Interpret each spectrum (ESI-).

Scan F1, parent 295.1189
minor	57.035 [C3H5O-] 69.034 [C4H5O-] 83.050 [C5H7O-] 85.030 [C4H5O2-] 121.066 [C8H9O-] 123.082 [C8H11O-] 139.077 [C8H11O2-] 149.097 [C10H13O-] 165.092 [C10H13O2-] 171.118 [C13H15-] 207.139 [C13H19O2- (loss of C2O4)] 252.133
major	95.050 [C6H7O-] 111.045 [C6H7O2-] 113.061 [C6H9O2-]
dominant	189.129 [C13H17O-] 251.129 [C14H19O4- (loss of CO2)] 295.119 [C15H19O6- precursor]
-> Ion C15H19O6-, likely [M-H]- of C15H20O6; structure open. Likely class: Prenol lipids. Collision energy 27.5.
Structure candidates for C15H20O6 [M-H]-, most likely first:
CC(C=CC1(O)C2(C)CC(O)CC1(C)C(=O)O2)=CC(=O)O: 0.10
something else: 0.90

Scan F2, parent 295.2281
trace	57.035 59.014 [C2H3O2-] 113.098 125.098 [C8H13O-] 141.128 172.106 183.102 259.205 278.220
minor	195.139
major	171.103 [C9H15O3-] 277.218 [C18H29O2- (loss of H2O)]
dominant	295.228 [C18H31O3- precursor]
-> Lipid FA 18:2;O (C18H32O3, [M-H]-), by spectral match. (fatty acid). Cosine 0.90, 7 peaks. Collision energy 27.5.

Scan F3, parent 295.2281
trace	59.014 [C2H3O2-] 69.035 113.098 135.009 183.103 195.139 278.221 279.091
major	171.103 [C9H15O3-] 277.218 [C18H29O2- (loss of H2O)]
dominant	295.228 [C18H31O3- precursor]
-> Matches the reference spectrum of FA 18:2;O: C18H32O3, ion [M-H]-. (fatty acid). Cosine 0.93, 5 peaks. Collision energy 27.5.

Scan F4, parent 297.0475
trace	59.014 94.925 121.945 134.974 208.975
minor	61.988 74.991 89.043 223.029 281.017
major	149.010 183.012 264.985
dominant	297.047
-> No confident match or formula. Collision energy 27.5.

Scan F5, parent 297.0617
trace	71.014 [C3H3O2-] 72.993 [C2HO3-] 117.020 133.030 [C8H5O2-] 136.034 161.025 [C9H5O3-] 297.061 [C13H13O8- precursor]
minor	59.014 [C2H3O2-] 89.025 [C3H5O3-] 135.045 [C8H7O2-] 179.035 [C9H7O4-]
major	75.009 [C2H3O3-]
dominant	135.030 [C4H7O5-]
-> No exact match. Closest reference: 2-[(E)-3-(3,4-dihydroxyphenyl)prop-2-enoyl]oxy-3,4-dihydroxy-2-methylbutanoic acid, CC(OC(=O)C=Cc1ccc(O)c(O)c1)(C(=O)O)C(O)CO ([M-H]- 311.0772), shifted by -14.0157 (-CH2). 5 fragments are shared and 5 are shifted. Likely C13H14O8, observed as [M-H]-. Reads as one CH2 fewer (demethylated form or lower homolog). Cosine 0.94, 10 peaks. Collision energy 27.5.

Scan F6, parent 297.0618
trace	71.014 [C3H3O2-] 72.993 [C2HO3-] 117.020 133.030 [C8H5O2-] 134.037 136.034 297.062 [C13H13O8- precursor]
minor	59.014 [C2H3O2-] 89.025 [C3H5O3-] 161.025 [C9H5O3-] 179.035 [C9H7O4-]
major	75.009 [C2H3O3-] 135.045 [C8H7O2-]
dominant	135.030 [C4H7O5-]
-> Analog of 2-[(E)-3-(3,4-dihydroxyphenyl)prop-2-enoyl]oxy-3,4-dihydroxy-2-methylbutanoic acid (CC(OC(=O)C=Cc1ccc(O)c(O)c1)(C(=O)O)C(O)CO); mass difference -14.0157, -CH2. 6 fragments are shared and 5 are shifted. So [M-H]- of C13H14O8. Probably one CH2 fewer (demethylated form or lower homolog); the site is not known. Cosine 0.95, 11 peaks. Collision energy 27.5.

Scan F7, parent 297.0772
trace	172.054 [C11H8O2-•] 203.109 213.092 [C14H13O2- (loss of C3O3)] 223.076 [C15H11O2- (loss of C2H2O3)] 225.092 [C15H13O2- (loss of C2O3)] 239.035 241.087 [C15H13O3- (loss of C2O2)] 251.072 [C16H11O3- (loss of CH2O2)] 264.043 269.082 [C16H13O4- (loss of CO)]
minor	184.053 [C12H8O2-•] 256.038 [C14H8O5-•] 267.030 268.038 [C15H8O5-•] 279.067 [C17H11O4- (loss of H2O)] 281.046 [C16H9O5- (loss of CH4)] 282.054 [C16H10O5-•]
dominant	297.077 [C17H13O5- precursor]
-> Ion formula C17H13O5-; adduct and structure open. Collision energy 27.5.

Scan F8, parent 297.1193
trace	83.014 131.035
minor	73.030 [C3H5O2-] 75.009 [C2H3O3-] 85.030 [C4H5O2-] 95.014 [C5H3O2-] 135.046 [C8H7O2-] 161.046 [C6H9O5-] 179.056 [C6H11O6-]
major	101.024 [C4H5O3-] 113.025 [C5H5O3-] 119.035 [C4H7O4-] 135.030 [C4H7O5-] 135.066 [C5H11O4-] 297.119 [C11H21O9- precursor]
dominant	59.014 [C2H3O2-] 71.014 [C3H3O2-] 89.025 [C3H5O3-]
-> Ion formula C11H21O9-; adduct and structure open. Collision energy 27.5.

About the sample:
Study organism: Stachyurus yunnanensis
MS platform: Q Exactive
Project: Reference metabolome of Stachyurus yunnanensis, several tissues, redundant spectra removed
